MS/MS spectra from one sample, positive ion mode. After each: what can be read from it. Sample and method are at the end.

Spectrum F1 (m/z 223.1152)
(107.0856 2); (148.0342 3); (151.0577 15) C9H11S+ (loss of C4H8O); (157.1012 7) C12H13+ (loss of CH6OS); (162.0498 6); (163.0576 100) C10H11S+ (loss of C3H8O); (165.0910 3); (171.1169 3); (172.1246 39) C13H16+•; (176.0654 11) C11H12S+•; (177.0732 59) C11H13S+ (loss of C2H6O); (190.0812 3); (205.1046 20) C13H17S+ (loss of H2O); (223.1151 75) C13H19OS+ precursor
ID: The ion is C13H19OS+. Likely class: Thiophenols. Observed at 8.2 min.

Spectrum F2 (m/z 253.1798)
(85.0649 31) C5H9O+ (loss of C10H16O2); (95.0856 28) C7H11+ (loss of C8H14O3); (97.0285 34) C5H5O2+ (loss of C10H20O); (105.0699 26) C8H9+ (loss of C7H16O3); (107.0855 42) C8H11+ (loss of C7H14O3); (119.0856 47) C9H11+ (loss of C6H14O3); (121.1012 29) C9H13+ (loss of C6H12O3); (123.0805 37) C8H11O+ (loss of C7H14O2); (133.1012 40) C10H13+ (loss of C5H12O3); (147.1169 100) C11H15+ (loss of C4H10O3); (151.0755 69) C9H11O2+ (loss of C6H14O); (157.1013 34) C12H13+ (loss of C3H12O3); (159.1169 88) C12H15+ (loss of C3H10O3); (173.1326 71) C13H17+ (loss of C2H8O3); (199.1481 45) C15H19+ (loss of 3 H2O); (211.0522 68); (217.1588 48) C15H21O+ (loss of 2 H2O); (235.1695 44) C15H23O2+ (loss of H2O)
ID: Ion C15H25O3+, likely [M+H]+ of C15H24O3; structure open. Observed at 8.2 min.

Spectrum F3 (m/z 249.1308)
(107.0856 4); (115.1118 4); (117.0910 5); (162.0497 8); (163.0579 5) C10H11S+ (loss of C5H10O); (171.1169 21) C13H15+ (loss of C2H6OS); (176.0655 9); (177.0733 100) C11H13S+ (loss of C4H8O); (185.1325 14) C14H17+ (loss of CH4OS); (190.0809 4); (191.0892 13) C12H15S+ (loss of C3H6O); (193.0683 29) C11H13OS+ (loss of C4H8); (200.1560 72) C15H20+•; (205.1047 32) C13H17S+ (loss of C2H4O); (219.1205 4); (220.0918 4); (231.1381 8); (249.1299 52) C15H21OS+ precursor
ID: Best ion formula, uncertain: C15H21OS+. Observed at 8.2 min.

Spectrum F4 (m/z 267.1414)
(162.0498 6); (163.0576 9) C10H11S+ (loss of C5H12O2); (171.1168 15) C13H15+ (loss of C2H8O2S); (175.0575 2); (176.0654 7); (177.0732 100) C11H13S+ (loss of C4H10O2); (185.1325 10) C14H17+ (loss of CH6O2S); (190.0810 4); (191.0889 27) C12H15S+ (loss of C3H8O2); (193.0682 33) C11H13OS+ (loss of C4H10O); (200.1559 69) C15H20+•; (205.1045 51) C13H17S+ (loss of C2H6O2); (219.1203 21) C14H19S+ (loss of CH4O2); (220.0916 4); (221.0992 3); (231.1196 3); (249.1307 75) C15H21OS+ (loss of H2O); (267.1401 4) C15H23O2S+ precursor
ID: The ion is C15H23O2S+. Observed at 8.2 min.

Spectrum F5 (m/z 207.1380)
(105.0699 2); (111.0442 3); (119.0856 4); (133.1012 13) C10H13+ (loss of C3H6O2); (143.0856 7) C11H11+ (loss of C2H8O2); (147.0803 2); (147.1170 2); (149.0962 6) C10H13O+ (loss of C3H6O); (156.0934 5); (160.0884 6); (161.0962 59) C11H13O+ (loss of C2H6O); (161.1324 8) C12H17+ (loss of CH2O2); (171.1169 19) C13H15+ (loss of 2 H2O); (179.1066 4); (189.1274 100) C13H17O+ (loss of H2O); (207.1381 15) C13H19O2+ precursor
ID: The ion is C13H19O2+. Observed at 8.2 min.

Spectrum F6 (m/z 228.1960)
(81.0700 43) C6H9+ (loss of C7H17NO2); (83.0856 36) C6H11+ (loss of C7H15NO2); (93.0699 13) C7H9+ (loss of C6H17NO2); (95.0855 100) C7H11+ (loss of C6H15NO2); (97.0648 10) C6H9O+ (loss of C7H17NO); (97.1012 27) C7H13+ (loss of C6H13NO2); (109.1012 65) C8H13+ (loss of C5H13NO2); (111.0805 12) C7H11O+ (loss of C6H15NO); (119.0856 19) C9H11+ (loss of C4H15NO2); (123.1168 9) C9H15+ (loss of C4H11NO2); (133.1012 23) C10H13+ (loss of C3H13NO2); (137.0961 9); (147.1168 13) C11H15+ (loss of C2H11NO2); (151.1481 12) C11H19+ (loss of C2H7NO2); (175.1482 71) C13H19+ (loss of 2 H2O + NH3); (193.1587 30) C13H21O+ (loss of H2O + NH3); (211.1694 11) C13H23O2+ (loss of NH3); (228.1960 13) C13H26NO2+ precursor
ID: The ion is C13H26NO2+. Likely class: Fatty Acyls. Observed at 8.2 min.

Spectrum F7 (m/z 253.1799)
(81.0701 40) C6H9+ (loss of C9H16O3); (85.0650 100) C5H9O+ (loss of C10H16O2); (95.0856 48) C7H11+ (loss of C8H14O3); (105.0699 41) C8H9+ (loss of C7H16O3); (107.0856 88) C8H11+ (loss of C7H14O3); (113.0598 38) C6H9O2+ (loss of C9H16O); (119.0857 58) C9H11+ (loss of C6H14O3); (121.1013 42) C9H13+ (loss of C6H12O3); (133.1012 46) C10H13+ (loss of C5H12O3); (157.1013 39) C12H13+ (loss of C3H12O3); (159.1170 83) C12H15+ (loss of C3H10O3); (173.1326 48) C13H17+ (loss of C2H8O3); (199.1482 62) C15H19+ (loss of 3 H2O); (207.1382 49) C13H19O2+ (loss of C2H6O); (209.1537 38) C13H21O2+ (loss of C2H4O); (217.1589 69) C15H21O+ (loss of 2 H2O); (235.1694 74) C15H23O2+ (loss of H2O); (253.1796 39) C15H25O3+ precursor
ID: Ion C15H25O3+, likely [M+H]+ of C15H24O3; structure open. Observed at 8.3 min.

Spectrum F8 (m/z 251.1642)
(99.0441 100) C5H7O2+ (loss of C10H16O); (105.0699 8) C8H9+ (loss of C7H14O3); (107.0855 8) C8H11+ (loss of C7H12O3); (109.0649 6) C7H9O+ (loss of C8H14O2); (119.0857 6) C9H11+ (loss of C6H12O3); (131.0856 10) C10H11+ (loss of C5H12O3); (133.1012 21) C10H13+ (loss of C5H10O3); (145.1013 7) C11H13+ (loss of C4H10O3); (147.1170 7) C11H15+ (loss of C4H8O3); (151.1118 5) C10H15O+ (loss of C5H8O2); (157.1012 5) C12H13+ (loss of C3H10O3); (173.1328 12) C13H17+ (loss of C2H6O3); (175.1118 8) C12H15O+ (loss of C3H8O2); (191.1432 18) C13H19O+ (loss of C2H4O2); (209.0963 11); (215.1431 6) C15H19O+ (loss of 2 H2O); (233.1538 22) C15H21O2+ (loss of H2O); (251.1646 14) C15H23O3+ precursor
ID: The ion is C15H23O3+. Observed at 8.3 min.

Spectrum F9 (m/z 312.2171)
(95.0856 13) C7H11+; (97.1013 6) C7H13+; (109.1013 9) C8H13+; (122.0964 2); (123.0805 4) C8H11O+ (loss of C9H19NO3); (140.1071 100) C8H14NO+ (loss of C9H16O3); (158.1177 54) C8H16NO2+ (loss of C9H14O2)
ID: The ion is C17H30NO4+. Observed at 8.3 min.

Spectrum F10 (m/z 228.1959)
(81.0700 41) C6H9+ (loss of C7H17NO2); (83.0857 35) C6H11+ (loss of C7H15NO2); (93.0699 12) C7H9+ (loss of C6H17NO2); (95.0855 100) C7H11+ (loss of C6H15NO2); (97.0648 8) C6H9O+ (loss of C7H17NO); (97.1012 27) C7H13+ (loss of C6H13NO2); (109.1012 63) C8H13+ (loss of C5H13NO2); (111.0804 11) C7H11O+ (loss of C6H15NO); (119.0855 18) C9H11+ (loss of C4H15NO2); (123.1168 8) C9H15+ (loss of C4H11NO2); (133.1012 23) C10H13+ (loss of C3H13NO2); (137.0961 9); (147.1169 12) C11H15+ (loss of C2H11NO2); (151.1481 11) C11H19+ (loss of C2H7NO2); (175.1482 72) C13H19+ (loss of 2 H2O + NH3); (193.1587 30) C13H21O+ (loss of H2O + NH3); (211.1693 10) C13H23O2+ (loss of NH3); (228.1961 14) C13H26NO2+ precursor
ID: The ion is C13H26NO2+. Likely class: Fatty Acyls. Observed at 8.3 min.

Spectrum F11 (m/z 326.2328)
(81.0700 7) C6H9+; (93.0700 11) C7H9+; (95.0856 20) C7H11+; (97.1012 8) C7H13+; (109.1013 11) C8H13+; (121.1013 7) C9H13+; (133.1013 7) C10H13+ (loss of C8H19NO4); (135.1168 11) C10H15+ (loss of C8H17NO4); (140.1071 100) C8H14NO+ (loss of C10H18O3); (154.1227 12) C9H16NO+ (loss of C9H16O3); (158.1178 65) C8H16NO2+ (loss of C10H16O2); (172.1333 19) C9H18NO2+ (loss of C9H14O2); (241.1589 12) C17H21O+ (loss of CH11NO3); (258.1853 8) C17H24NO+ (loss of CH8O3); (259.1696 22) C17H23O2+ (loss of CH9NO2); (276.1962 34) C17H26NO2+ (loss of CH6O2); (294.2071 9) C17H28NO3+ (loss of CH4O); (308.2383 8)
ID: The ion is C18H32NO4+. Observed at 8.3 min.

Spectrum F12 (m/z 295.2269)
(79.0544 26) C6H7+; (81.0701 27) C6H9+; (91.0543 19) C7H7+; (93.0699 30) C7H9+; (95.0856 19) C7H11+; (97.1013 17) C7H13+ (loss of C11H18O3); (105.0700 41) C8H9+ (loss of C10H22O3); (107.0856 95) C8H11+ (loss of C10H20O3); (109.0649 45) C7H9O+ (loss of C11H22O2); (109.1013 18) C8H13+ (loss of C10H18O3); (121.1013 37) C9H13+ (loss of C9H18O3); (125.0963 22) C8H13O+ (loss of C10H18O2); (131.0856 71) C10H11+ (loss of C8H20O3); (149.0963 73) C10H13O+ (loss of C8H18O2); (161.0599 17); (167.1069 26); (277.2163 49) C18H29O2+ (loss of H2O); (295.2260 100) C18H31O3+ precursor
ID: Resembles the [M+H-H2O]+ spectrum of FA 18:3;O2 (m/z 293.2111); the precursor differs by +H2. Ion formula C18H31O3+. Treat the relationship as a lead only. Observed at 8.3 min.

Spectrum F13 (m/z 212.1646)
(81.0701 25) C6H9+ (loss of C6H13NO2); (83.0857 30) C6H11+ (loss of C6H11NO2); (93.0700 24) C7H9+ (loss of C5H13NO2); (95.0857 14) C7H11+ (loss of C5H11NO2); (97.0650 12) C6H9O+ (loss of C6H13NO); (100.0757 9) C5H10NO+ (loss of C7H12O); (107.0856 19) C8H11+ (loss of C4H11NO2); (109.1014 7) C8H13+ (loss of C4H9NO2); (111.0805 14) C7H11O+ (loss of C5H11NO); (114.0916 7) C6H12NO+ (loss of C6H10O); (121.1013 13) C9H13+ (loss of C3H9NO2); (149.1327 60) C11H17+ (loss of CH5NO2); (159.1172 10) C12H15+ (loss of 2 H2O + NH3); (166.1592 82) C11H20N+ (loss of CH2O2); (167.1431 19) C11H19O+ (loss of CH3NO); (184.1698 14) C11H22NO+ (loss of CO); (194.1540 14) C12H20NO+ (loss of H2O); (212.1644 100) C12H22NO2+ precursor
ID: The ion is C12H22NO2+. Observed at 8.4 min.

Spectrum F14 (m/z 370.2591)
(81.0700 23) C6H9+; (85.0649 32) C5H9O+; (93.0700 37) C7H9+; (95.0856 25) C7H11+; (105.0700 23) C8H9+; (107.0856 55) C8H11+; (109.0650 94) C7H9O+; (121.1011 36) C9H13+; (131.0856 67) C10H11+; (137.0963 24) C9H13O+; (139.0755 27) C8H11O2+; (147.1168 33) C11H15+; (149.0963 72) C10H13O+; (151.1118 31) C10H15O+; (154.1227 37) C9H16NO+; (167.1068 100) C10H15O2+; (277.0446 50); (335.1861 23)
ID: The ion is C20H36NO5+. Observed at 8.4 min.

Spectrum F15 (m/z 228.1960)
(81.0701 42) C6H9+ (loss of C7H17NO2); (83.0857 36) C6H11+ (loss of C7H15NO2); (93.0700 13) C7H9+ (loss of C6H17NO2); (95.0856 100) C7H11+ (loss of C6H15NO2); (97.1012 26) C7H13+ (loss of C6H13NO2); (107.0856 9) C8H11+ (loss of C5H15NO2); (109.1013 65) C8H13+ (loss of C5H13NO2); (111.0805 10) C7H11O+ (loss of C6H15NO); (119.0856 17) C9H11+ (loss of C4H15NO2); (123.1169 9) C9H15+ (loss of C4H11NO2); (133.1012 22) C10H13+ (loss of C3H13NO2); (137.0961 9); (147.1168 12) C11H15+ (loss of C2H11NO2); (151.1482 12) C11H19+ (loss of C2H7NO2); (175.1483 75) C13H19+ (loss of 2 H2O + NH3); (193.1588 31) C13H21O+ (loss of H2O + NH3); (211.1694 10) C13H23O2+ (loss of NH3); (228.1965 14) C13H26NO2+ precursor
ID: The ion is C13H26NO2+. Likely class: Fatty Acyls. Observed at 8.4 min.

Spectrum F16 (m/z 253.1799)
(95.0492 15) C6H7O+ (loss of C9H18O2); (107.0856 49) C8H11+ (loss of C7H14O3); (119.0856 16) C9H11+ (loss of C6H14O3); (121.1013 42) C9H13+ (loss of C6H12O3); (127.0755 13) C7H11O2+ (loss of C8H14O); (133.1013 16) C10H13+ (loss of C5H12O3); (137.1326 14) C10H17+ (loss of C5H8O3); (147.1169 14) C11H15+ (loss of C4H10O3); (149.0963 96) C10H13O+ (loss of C5H12O2); (159.1170 16) C12H15+ (loss of C3H10O3); (161.1327 36) C12H17+ (loss of C3H8O3); (163.1120 15) C11H15O+ (loss of C4H10O2); (179.1432 22) C12H19O+ (loss of C3H6O2); (181.1224 100) C11H17O2+ (loss of C4H8O); (203.1433 15) C14H19O+ (loss of CH6O2); (221.1540 22) C14H21O2+ (loss of CH4O); (235.1694 22) C15H23O2+ (loss of H2O); (253.1795 20) C15H25O3+ precursor
ID: Ion C15H25O3+, likely [M+H]+ of C15H24O3; structure open. Observed at 8.4 min.

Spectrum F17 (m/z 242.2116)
(95.0492 4) C6H7O+ (loss of C8H21NO); (97.0649 3); (113.0598 11) C6H9O2+ (loss of C8H19N); (128.1435 9) C8H18N+ (loss of C6H10O2); (130.1592 12) C8H20N+ (loss of C6H8O2); (168.1384 6) C10H18NO+ (loss of C4H10O); (196.2061 12) C13H26N+ (loss of CH2O2); (224.2011 100) C14H26NO+ (loss of H2O); (242.2119 55) C14H28NO2+ precursor
ID: Ion C14H28NO2+, likely [M+H]+ of C14H27NO2; structure open. Observed at 8.5 min.

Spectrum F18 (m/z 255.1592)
(93.0699 7) C7H9+ (loss of C7H14O4); (95.0856 7) C7H11+ (loss of C7H12O4); (107.0855 3); (109.1012 18) C8H13+ (loss of C6H10O4); (111.0805 4); (125.0962 5) C8H13O+ (loss of C6H10O3); (135.0805 4) C9H11O+ (loss of C5H12O3); (135.1168 3); (137.0961 7) C9H13O+ (loss of C5H10O3); (139.0754 13) C8H11O2+ (loss of C6H12O2); (149.1326 13) C11H17+ (loss of C3H6O4); (151.1482 12) C11H19+ (loss of C3H4O4); (153.0911 3); (167.1431 9) C11H19O+ (loss of C3H4O3); (191.1430 4) C13H19O+ (loss of CH2O2 + H2O); (193.1587 3); (195.1380 100) C12H19O2+ (loss of C2H4O2); (255.1594 10) C14H23O4+ precursor
ID: The ion is C14H23O4+. Observed at 8.6 min.

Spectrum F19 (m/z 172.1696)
(95.0856 1); (102.0914 1) C5H12NO+ (loss of C5H10); (109.1013 5) C8H13+ (loss of C2H9NO); (116.1070 17) C6H14NO+ (loss of C4H8); (130.1591 17) C8H20N+ (loss of C2H2O); (154.1225 1); (155.1066 1); (172.1696 100) C10H22NO+ precursor
ID: Ion C10H22NO+, likely [M+H]+ of C10H21NO; structure open. Observed at 8.6 min.
Chance of each structure for C10H21NO [M+H]+: 0.14 N,N-Dibutylacetamide, CCCCN(CCCC)C(C)=O; 0.86 not listed

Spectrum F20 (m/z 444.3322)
(93.0701 11) C7H9+; (95.0857 18) C7H11+; (105.0700 14) C8H9+; (107.0856 13) C8H11+; (119.0856 16) C9H11+; (121.1013 39) C9H13+; (133.1013 10) C10H13+; (135.1169 9) C10H15+; (145.1014 9) C11H13+; (147.1171 12) C11H15+; (159.1171 10) C12H15+; (161.1327 100) C12H17+; (163.1119 9) C11H15O+; (179.1431 16) C12H19O+; (191.1798 15) C14H23+; (201.1639 24) C15H21+; (219.1746 54) C15H23O+; (237.1852 19) C15H25O2+
ID: Ion C24H46NO6+, likely [M+NH4]+ of C24H42O6; structure open. Observed at 8.7 min.

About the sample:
Source given for the study: environmental samples
Instrument: Q Exactive
Study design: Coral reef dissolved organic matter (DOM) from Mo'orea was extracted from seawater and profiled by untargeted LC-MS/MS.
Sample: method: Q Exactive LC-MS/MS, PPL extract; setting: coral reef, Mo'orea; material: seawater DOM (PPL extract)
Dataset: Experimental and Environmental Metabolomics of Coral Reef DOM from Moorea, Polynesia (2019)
